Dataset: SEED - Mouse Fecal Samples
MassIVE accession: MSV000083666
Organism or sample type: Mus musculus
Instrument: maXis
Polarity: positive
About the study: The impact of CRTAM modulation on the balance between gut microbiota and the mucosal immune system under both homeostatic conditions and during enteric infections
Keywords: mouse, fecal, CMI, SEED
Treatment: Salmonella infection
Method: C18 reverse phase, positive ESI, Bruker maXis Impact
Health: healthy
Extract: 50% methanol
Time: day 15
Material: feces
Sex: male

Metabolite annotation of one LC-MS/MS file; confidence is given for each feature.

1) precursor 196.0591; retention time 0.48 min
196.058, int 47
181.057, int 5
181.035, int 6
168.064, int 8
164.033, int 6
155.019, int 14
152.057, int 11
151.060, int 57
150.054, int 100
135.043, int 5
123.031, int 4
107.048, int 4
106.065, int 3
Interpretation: Best formula C9H9NO4 as [M+H]+; not identified further.
Assigned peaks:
  135.043 C8H7O2+
  150.054 C8H8NO2+
  164.033 C8H6NO3+
  168.064 C8H10NO3+
  196.058 C9H10NO4+ (precursor)

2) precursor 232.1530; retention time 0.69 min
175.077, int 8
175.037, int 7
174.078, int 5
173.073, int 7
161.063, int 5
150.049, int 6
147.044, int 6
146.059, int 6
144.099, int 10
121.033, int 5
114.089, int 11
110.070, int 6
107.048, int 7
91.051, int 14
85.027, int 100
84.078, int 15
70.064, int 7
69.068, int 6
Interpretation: Composition C11H22NO4+; not identified further. (p = 0.99).
Assigned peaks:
  69.068 C5H9+
  70.064 C4H8N+
  84.078 C5H10N+
  85.027 C4H5O2+
  107.048 C7H7O+
  114.089 C6H12NO+
  144.099 C7H14NO2+

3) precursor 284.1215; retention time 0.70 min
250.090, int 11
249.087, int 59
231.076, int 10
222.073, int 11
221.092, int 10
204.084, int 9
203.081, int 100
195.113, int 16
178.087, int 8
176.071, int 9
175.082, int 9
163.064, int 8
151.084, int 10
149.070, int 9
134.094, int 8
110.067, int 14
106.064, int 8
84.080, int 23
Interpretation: No confident match or formula.

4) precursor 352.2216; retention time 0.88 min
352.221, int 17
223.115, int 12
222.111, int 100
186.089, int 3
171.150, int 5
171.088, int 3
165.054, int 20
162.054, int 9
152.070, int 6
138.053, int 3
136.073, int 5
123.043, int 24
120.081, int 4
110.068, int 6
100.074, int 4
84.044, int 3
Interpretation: Likely formula C18H29N3O4 ([M+H]+, ion C18H30N3O4+). Class: Phenols. (p = 0.91).
Ranked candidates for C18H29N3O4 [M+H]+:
  CC(=O)NCCCCNCCCNC(=O)CCc1ccc(O)c(O)c1 (in silico): 15%
  CC(=O)NCCCNCCCCNC(=O)CCc1ccc(O)c(O)c1 (in silico): 6%
  something else: 79%
Assigned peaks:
  100.074 C5H10NO+
  123.043 C7H7O2+
  136.073 C8H10NO+
  152.070 C8H10NO2+
  162.054 C9H8NO2+
  165.054 C9H9O3+
  222.111 C12H16NO3+
  352.221 C18H30N3O4+ (precursor)

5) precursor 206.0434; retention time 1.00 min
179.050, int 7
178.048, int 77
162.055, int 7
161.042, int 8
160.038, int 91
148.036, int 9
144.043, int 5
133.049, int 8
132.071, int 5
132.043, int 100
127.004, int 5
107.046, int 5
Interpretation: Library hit: xanthurenic acid; C10H7NO4; [M+H]+; O=C(O)c1cc(=O)c2cccc(O)c2[nH]1. Isomers are not excluded. Belongs to Organoheterocyclic compounds > Quinolines and derivatives.
Assigned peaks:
  132.043 C8H6NO+
  160.038 C9H6NO2+
  178.048 C9H8NO3+

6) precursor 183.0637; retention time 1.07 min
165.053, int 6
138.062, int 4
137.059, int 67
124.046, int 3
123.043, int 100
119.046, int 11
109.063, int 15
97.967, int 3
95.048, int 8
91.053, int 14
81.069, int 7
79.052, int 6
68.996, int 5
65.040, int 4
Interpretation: Likely formula C9H10O4 ([M+H]+, ion C9H11O4+). Class: Phenylpropanoic acids. (p = 1.00).
Ranked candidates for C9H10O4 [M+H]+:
  3,5-Dihydroxyphenylpropionoic acid, O=C(O)CCc1cc(O)cc(O)c1: 29%
  O=C(O)CCC1=CC(=O)C(O)C=C1 (in silico): 3%
  Hydroxyphenyllactic acid, O=C(O)C(O)Cc1ccc(O)cc1: 3%
  something else: 65%
Assigned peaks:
  68.996 C3HO2+
  79.052 C6H7+
  81.069 C6H9+
  91.053 C7H7+
  95.048 C6H7O+
  109.063 C7H9O+
  119.046 C8H7O+
  123.043 C7H7O2+
  137.059 C8H9O2+
  165.053 C9H9O3+

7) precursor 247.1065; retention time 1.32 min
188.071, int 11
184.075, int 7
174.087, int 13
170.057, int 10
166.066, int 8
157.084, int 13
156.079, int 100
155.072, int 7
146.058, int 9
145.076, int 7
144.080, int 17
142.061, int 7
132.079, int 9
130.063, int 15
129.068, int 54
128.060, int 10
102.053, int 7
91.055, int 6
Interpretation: Likely formula C13H14N2O3 ([M+H]+, ion C13H15N2O3+). (p = 0.96).
Ranked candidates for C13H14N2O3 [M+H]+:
  O=C(O)C1Cc2c([nH]c3ccccc23)C(CO)N1: 38%
  3-(2-acetyl-1H-indol-3-yl)-2-aminopropanoic acid, CC(=O)c1[nH]c2ccccc2c1CC(N)C(=O)O: 4%
  3-(3-acetylindol-3-yl)-2-aminopropanoic acid, CC(=O)C1(CC(N)C(=O)O)C=Nc2ccccc21: 3%
  something else: 55%
Assigned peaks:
  102.053 C4H8NO2+
  129.068 C10H9+
  130.063 C9H8N+
  132.079 C9H10N+
  144.080 C10H10N+
  145.076 C9H9N2+
  146.058 C9H8NO+
  156.079 C11H10N+
  170.057 C11H8NO+
  184.075 C12H10NO+

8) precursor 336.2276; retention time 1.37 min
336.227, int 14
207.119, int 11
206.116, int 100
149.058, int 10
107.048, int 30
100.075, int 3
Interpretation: Likely formula C18H29N3O3 ([M+H]+, ion C18H30N3O3+). Class: Phenols. (p = 0.99).
Ranked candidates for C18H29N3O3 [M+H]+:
  CC(=O)NCCCCNCCCNC(=O)CCc1ccc(O)cc1 (in silico): 22%
  something else: 78%
Assigned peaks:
  107.048 C7H7O+
  149.058 C9H9O2+
  206.116 C12H16NO2+
  336.227 C18H30N3O3+ (precursor)

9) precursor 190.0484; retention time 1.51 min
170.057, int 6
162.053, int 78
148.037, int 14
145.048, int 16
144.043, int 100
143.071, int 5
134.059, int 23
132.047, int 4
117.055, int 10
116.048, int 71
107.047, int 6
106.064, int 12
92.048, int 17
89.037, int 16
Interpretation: Composition C10H8NO3+; not identified further. (p = 1.00).
Assigned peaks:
  89.037 C7H5+
  92.048 C6H6N+
  106.064 C7H8N+
  107.047 C7H7O+
  116.048 C8H6N+
  134.059 C8H8NO+
  144.043 C9H6NO+
  148.037 C8H6NO2+
  162.053 C9H8NO2+

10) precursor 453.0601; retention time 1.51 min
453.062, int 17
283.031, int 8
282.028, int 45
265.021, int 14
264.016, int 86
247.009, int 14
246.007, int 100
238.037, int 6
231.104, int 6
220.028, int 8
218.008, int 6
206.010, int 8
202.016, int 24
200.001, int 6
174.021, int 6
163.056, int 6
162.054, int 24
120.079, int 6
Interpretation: Not annotated.

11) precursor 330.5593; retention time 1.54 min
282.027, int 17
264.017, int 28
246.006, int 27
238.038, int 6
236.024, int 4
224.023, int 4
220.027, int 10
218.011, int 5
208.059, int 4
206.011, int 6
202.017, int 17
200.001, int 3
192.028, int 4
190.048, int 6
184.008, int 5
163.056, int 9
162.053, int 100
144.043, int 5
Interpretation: Not annotated.

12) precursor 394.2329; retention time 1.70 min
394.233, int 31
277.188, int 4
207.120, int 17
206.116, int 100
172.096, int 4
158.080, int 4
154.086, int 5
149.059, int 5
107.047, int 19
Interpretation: Likely formula C20H31N3O5 ([M+H]+, ion C20H32N3O5+). (p = 0.95).
Ranked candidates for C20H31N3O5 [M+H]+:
  O=C(O)CCC(=O)NCCCCNCCCNC(=O)CCc1ccc(O)cc1 (in silico): 23%
  something else: 77%
Assigned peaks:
  149.059 C9H9O2+
  154.086 C8H12NO2+
  206.116 C12H16NO2+
  394.233 C20H32N3O5+ (precursor)

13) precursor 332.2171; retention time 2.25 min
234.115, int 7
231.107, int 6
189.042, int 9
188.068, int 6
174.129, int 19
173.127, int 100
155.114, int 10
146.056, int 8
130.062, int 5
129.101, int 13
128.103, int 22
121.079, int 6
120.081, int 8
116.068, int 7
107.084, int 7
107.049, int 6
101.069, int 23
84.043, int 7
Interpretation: Likely formula C15H29N3O5 ([M+H]+, ion C15H30N3O5+). Class: Carboxylic acids and derivatives. (p = 0.93).
Assigned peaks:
  84.043 C4H6NO+
  101.069 C4H9N2O+
  107.049 C7H7O+
  107.084 C8H11+
  116.068 C5H10NO2+
  129.101 C6H13N2O+
  173.127 C8H17N2O2+

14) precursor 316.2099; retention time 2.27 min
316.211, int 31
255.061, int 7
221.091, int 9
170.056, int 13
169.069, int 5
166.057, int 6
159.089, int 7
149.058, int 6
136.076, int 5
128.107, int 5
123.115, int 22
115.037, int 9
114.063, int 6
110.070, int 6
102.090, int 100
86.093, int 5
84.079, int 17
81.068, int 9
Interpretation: Likely formula C16H29NO5 ([M+H]+, ion C16H30NO5+). Class: Fatty Acyls. (p = 0.92).
Ranked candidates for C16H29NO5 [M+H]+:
  COC(=O)CCC(=O)OCCN1C(C)(C)CC(O)CC1(C)C: 10%
  CC1(C)CC(OC(=O)CCCC(=O)O)CC(C)(C)N1CCO (in silico): 4%
  COC(=O)CCC(=O)OC1CC(C)(C)N(CCO)C(C)(C)C1 (in silico): 4%
  something else: 82%
Assigned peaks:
  81.068 C6H9+
  84.079 C5H10N+
  102.090 C5H12NO+
  115.037 C5H7O3+
  123.115 C9H15+
  149.058 C9H9O2+
  316.211 C16H30NO5+ (precursor)

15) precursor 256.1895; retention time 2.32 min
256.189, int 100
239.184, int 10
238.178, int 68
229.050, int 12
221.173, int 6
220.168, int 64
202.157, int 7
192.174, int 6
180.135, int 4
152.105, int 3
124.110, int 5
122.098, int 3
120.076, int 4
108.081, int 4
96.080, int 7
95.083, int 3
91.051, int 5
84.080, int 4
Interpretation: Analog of delta-Undecalactone (CCCCCCC1CCCC(=O)O1); mass difference +71.0371, +C3H5NO. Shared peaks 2, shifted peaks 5. Likely C14H25NO3, observed as [M+H]+. The link is tentative.
Assigned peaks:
  95.083 C7H11+
  180.135 C11H18NO+
  220.168 C14H22NO+
  238.178 C14H24NO2+
  256.189 C14H26NO3+ (precursor)

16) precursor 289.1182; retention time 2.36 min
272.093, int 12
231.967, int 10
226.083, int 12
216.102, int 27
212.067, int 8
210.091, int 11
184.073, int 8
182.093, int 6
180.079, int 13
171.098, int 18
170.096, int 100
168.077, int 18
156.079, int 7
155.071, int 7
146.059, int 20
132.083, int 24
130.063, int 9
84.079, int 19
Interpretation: Likely formula C15H16N2O4 ([M+H]+, ion C15H17N2O4+). (p = 0.94).
Ranked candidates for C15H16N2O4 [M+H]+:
  O=C(O)CCC1NC(C(=O)O)Cc2c1[nH]c1ccccc21: 49%
  O=C(O)CCC1(C(=O)O)NCCc2c1[nH]c1ccccc21: 9%
  something else: 42%
Assigned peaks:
  84.079 C5H10N+
  130.063 C9H8N+
  146.059 C9H8NO+
  156.079 C11H10N+
  168.077 C12H10N+
  170.096 C12H12N+
  180.079 C13H10N+
  184.073 C12H10NO+
  210.091 C14H12NO+
  212.067 C13H10NO2+
  226.083 C14H12NO2+

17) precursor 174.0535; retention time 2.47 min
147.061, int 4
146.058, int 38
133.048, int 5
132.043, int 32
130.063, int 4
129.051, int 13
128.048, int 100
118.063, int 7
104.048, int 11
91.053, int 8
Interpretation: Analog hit: (2-oxo-2,3-dihydro-1H-indol-3-yl)acetic acid | O=C(O)CC1C(=O)Nc2ccccc21 | [M+H]+ | delta -18.0106 | -H2O. (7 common, 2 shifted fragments) Ion formula C10H8NO2+. Probably water lost: an anhydro form, or an in-source dehydration ion of the same compound; the site is not known. The formula is firmer than the structure.
Assigned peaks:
  91.053 C7H7+
  104.048 C7H6N+
  118.063 C8H8N+
  128.048 C9H6N+
  132.043 C8H6NO+
  146.058 C9H8NO+

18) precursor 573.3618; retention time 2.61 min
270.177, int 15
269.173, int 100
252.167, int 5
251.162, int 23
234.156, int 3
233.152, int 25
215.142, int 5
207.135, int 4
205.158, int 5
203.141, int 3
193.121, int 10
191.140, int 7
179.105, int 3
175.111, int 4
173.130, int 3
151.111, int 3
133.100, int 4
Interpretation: Composition C30H53O10+; not identified further. (p = 0.95).
Assigned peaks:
  191.140 C13H19O+
  193.121 C12H17O2+
  205.158 C14H21O+
  215.142 C15H19O+
  233.152 C15H21O2+
  251.162 C15H23O3+
  269.173 C15H25O4+

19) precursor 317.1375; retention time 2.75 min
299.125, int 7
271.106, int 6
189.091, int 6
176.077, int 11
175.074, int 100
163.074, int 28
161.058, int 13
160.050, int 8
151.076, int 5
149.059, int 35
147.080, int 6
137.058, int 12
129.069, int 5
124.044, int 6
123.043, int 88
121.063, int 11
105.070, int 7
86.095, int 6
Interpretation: Composition C18H21O5+; not identified further. (p = 0.98).
Assigned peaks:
  105.070 C8H9+
  121.063 C8H9O+
  123.043 C7H7O2+
  129.069 C10H9+
  137.058 C8H9O2+
  147.080 C10H11O+
  149.059 C9H9O2+
  161.058 C10H9O2+
  163.074 C10H11O2+
  175.074 C11H11O2+
  189.091 C12H13O2+
  299.125 C18H19O4+

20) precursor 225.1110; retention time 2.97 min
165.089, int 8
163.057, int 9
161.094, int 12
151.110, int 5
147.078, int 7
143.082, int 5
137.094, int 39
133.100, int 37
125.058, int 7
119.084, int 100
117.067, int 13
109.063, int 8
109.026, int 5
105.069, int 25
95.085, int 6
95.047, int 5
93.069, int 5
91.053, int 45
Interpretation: Composition C12H17O4+; not identified further. (p = 1.00).
Assigned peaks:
  91.053 C7H7+
  93.069 C7H9+
  95.047 C6H7O+
  95.085 C7H11+
  105.069 C8H9+
  109.026 C6H5O2+
  109.063 C7H9O+
  119.084 C9H11+
  125.058 C7H9O2+
  133.100 C10H13+
  137.094 C9H13O+
  147.078 C10H11O+
  151.110 C10H15O+
  161.094 C11H13O+
  165.089 C10H13O2+

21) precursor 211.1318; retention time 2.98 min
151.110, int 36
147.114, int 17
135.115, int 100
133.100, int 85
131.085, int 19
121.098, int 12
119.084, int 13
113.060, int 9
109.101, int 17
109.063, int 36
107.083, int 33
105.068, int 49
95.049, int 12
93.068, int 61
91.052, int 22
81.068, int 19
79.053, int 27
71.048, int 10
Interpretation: Composition C12H19O3+; not identified further. (p = 1.00).
Ranked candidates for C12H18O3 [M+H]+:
  Jasmonic acid, CCC=CCC1C(=O)CCC1CC(=O)O: 18%
  something else: 82%
Assigned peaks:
  71.048 C4H7O+
  79.053 C6H7+
  81.068 C6H9+
  91.052 C7H7+
  93.068 C7H9+
  95.049 C6H7O+
  105.068 C8H9+
  107.083 C8H11+
  109.063 C7H9O+
  109.101 C8H13+
  113.060 C6H9O2+
  119.084 C9H11+
  121.098 C9H13+
  131.085 C10H11+
  133.100 C10H13+
  135.115 C10H15+
  147.114 C11H15+
  151.110 C10H15O+

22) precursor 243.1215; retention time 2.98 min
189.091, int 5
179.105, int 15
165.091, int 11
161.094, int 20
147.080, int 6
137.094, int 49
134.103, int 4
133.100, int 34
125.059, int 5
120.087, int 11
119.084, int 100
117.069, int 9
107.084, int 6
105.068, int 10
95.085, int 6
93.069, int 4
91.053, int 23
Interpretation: Likely formula C12H18O5 ([M+H]+, ion C12H19O5+). (p = 0.97).
Assigned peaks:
  91.053 C7H7+
  93.069 C7H9+
  95.085 C7H11+
  105.068 C8H9+
  107.084 C8H11+
  117.069 C9H9+
  119.084 C9H11+
  125.059 C7H9O2+
  133.100 C10H13+
  137.094 C9H13O+
  147.080 C10H11O+
  161.094 C11H13O+
  165.091 C10H13O2+
  179.105 C11H15O2+
  189.091 C12H13O2+

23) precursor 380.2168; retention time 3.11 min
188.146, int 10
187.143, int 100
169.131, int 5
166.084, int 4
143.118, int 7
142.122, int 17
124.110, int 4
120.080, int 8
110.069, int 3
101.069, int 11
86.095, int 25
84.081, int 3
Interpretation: Likely formula C19H29N3O5 ([M+H]+, ion C19H30N3O5+). Class: Polypeptides. (p = 0.97).
Ranked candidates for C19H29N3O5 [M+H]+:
  Thr-Ile-Phe, CCC(C)C(NC(=O)C(N)C(C)O)C(=O)NC(Cc1ccccc1)C(=O)O: 44%
  Thr-Leu-Phe, CC(C)CC(NC(=O)C(N)C(C)O)C(=O)NC(Cc1ccccc1)C(=O)O: 7%
  something else: 49%
Assigned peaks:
  86.095 C5H12N+
  101.069 C4H9N2O+
  120.080 C8H10N+
  142.122 C8H16NO+
  143.118 C7H15N2O+
  166.084 C9H12NO2+
  169.131 C9H17N2O+
  187.143 C9H19N2O2+

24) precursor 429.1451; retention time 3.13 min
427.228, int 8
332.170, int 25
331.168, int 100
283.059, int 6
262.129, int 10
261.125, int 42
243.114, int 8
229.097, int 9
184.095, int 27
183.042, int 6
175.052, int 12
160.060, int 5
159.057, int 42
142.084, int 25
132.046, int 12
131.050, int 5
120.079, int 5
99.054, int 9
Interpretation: Likely formula C15H29N2O8PS ([M+H]+, ion C15H30N2O8PS+). Class: Carboxylic acids and derivatives. (p = 0.95).
Ranked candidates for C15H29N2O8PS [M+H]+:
  butanoyl-4'-phosphopantetheine, CCCC(=O)SCCNC(=O)CCNC(=O)C(O)C(C)(C)COP(=O)(O)O: 47%
  something else: 53%
Assigned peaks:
  99.054 C4H7N2O+
  120.079 C8H10N+
  131.050 C6H11OS+
  132.046 C5H10NOS+
  142.084 C7H12NO2+
  159.057 C6H11N2OS+
  184.095 C9H14NO3+
  331.168 C15H27N2O4S+

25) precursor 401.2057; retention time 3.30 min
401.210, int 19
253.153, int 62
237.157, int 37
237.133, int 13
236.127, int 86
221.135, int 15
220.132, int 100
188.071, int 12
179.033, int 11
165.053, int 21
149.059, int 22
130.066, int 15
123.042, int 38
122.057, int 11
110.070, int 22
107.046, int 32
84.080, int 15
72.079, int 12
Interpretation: Likely formula C22H28N2O5 ([M+H]+, ion C22H29N2O5+). Class: Phenols. (p = 0.93).
Ranked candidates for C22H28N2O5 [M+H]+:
  O=C(CCc1ccc(O)cc1)NCCCCNC(=O)CCc1ccc(O)c(O)c1 (in silico): 22%
  something else: 78%
Assigned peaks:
  72.079 C4H10N+
  84.080 C5H10N+
  107.046 C7H7O+
  123.042 C7H7O2+
  149.059 C9H9O2+
  165.053 C9H9O3+
  179.033 C9H7O4+
  220.132 C13H18NO2+
  236.127 C13H18NO3+
  237.157 C13H21N2O2+
  253.153 C13H21N2O3+

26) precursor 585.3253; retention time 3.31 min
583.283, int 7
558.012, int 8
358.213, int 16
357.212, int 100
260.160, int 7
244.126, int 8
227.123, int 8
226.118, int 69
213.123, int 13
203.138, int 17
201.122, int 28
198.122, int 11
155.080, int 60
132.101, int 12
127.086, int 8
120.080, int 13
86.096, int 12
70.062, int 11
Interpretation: Likely formula C26H44N6O9 ([M+H]+, ion C26H45N6O9+). Class: Polypeptides. (p = 0.95).
Assigned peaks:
  86.096 C5H12N+
  120.080 C8H10N+
  127.086 C6H11N2O+
  132.101 C6H14NO2+
  155.080 C7H11N2O2+
  198.122 C9H16N3O2+
  201.122 C9H17N2O3+
  203.138 C9H19N2O3+
  244.126 C10H18N3O4+
  260.160 C16H22NO2+

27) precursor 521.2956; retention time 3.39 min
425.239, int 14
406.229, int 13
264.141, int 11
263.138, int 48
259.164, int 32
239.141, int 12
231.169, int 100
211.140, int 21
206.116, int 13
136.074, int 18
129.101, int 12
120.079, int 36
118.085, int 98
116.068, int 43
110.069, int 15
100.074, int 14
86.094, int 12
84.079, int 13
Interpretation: Likely formula C26H40N4O7 ([M+H]+, ion C26H41N4O7+). Class: Carboxylic acids and derivatives. (p = 0.92).
Assigned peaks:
  84.079 C5H10N+
  86.094 C5H12N+
  100.074 C5H10NO+
  110.069 C5H8N3+
  118.085 C5H12NO2+
  120.079 C8H10N+
  129.101 C6H13N2O+
  136.074 C8H10NO+
  206.116 C12H16NO2+
  211.140 C11H19N2O2+
  231.169 C11H23N2O3+
  239.141 C17H19O+
  406.229 C21H32N3O5+

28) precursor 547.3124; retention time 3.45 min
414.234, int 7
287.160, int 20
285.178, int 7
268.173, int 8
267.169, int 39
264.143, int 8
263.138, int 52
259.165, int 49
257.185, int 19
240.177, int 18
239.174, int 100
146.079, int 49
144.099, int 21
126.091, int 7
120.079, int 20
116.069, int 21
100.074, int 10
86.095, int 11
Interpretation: Likely formula C28H42N4O7 ([M+H]+, ion C28H43N4O7+). (p = 0.91).
Assigned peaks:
  86.095 C5H12N+
  100.074 C5H10NO+
  116.069 C5H10NO2+
  120.079 C8H10N+
  126.091 C7H12NO+
  144.099 C7H14NO2+
  146.079 C6H12NO3+
  239.174 C13H23N2O2+
  285.178 C14H25N2O4+
  414.234 C23H32N3O4+

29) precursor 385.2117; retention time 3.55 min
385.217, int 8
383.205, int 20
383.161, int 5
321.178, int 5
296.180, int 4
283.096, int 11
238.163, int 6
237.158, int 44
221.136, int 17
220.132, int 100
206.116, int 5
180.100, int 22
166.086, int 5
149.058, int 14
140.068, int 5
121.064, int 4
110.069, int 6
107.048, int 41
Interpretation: Composition C22H29N2O4+; not identified further. (p = 0.98).
Assigned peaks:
  107.048 C7H7O+
  140.068 C7H10NO2+
  149.058 C9H9O2+
  166.086 C9H12NO2+
  180.100 C10H14NO2+
  206.116 C12H16NO2+
  220.132 C13H18NO2+
  237.158 C13H21N2O2+
  283.096 C17H15O4+
  296.180 C16H26NO4+
  321.178 C17H25N2O4+
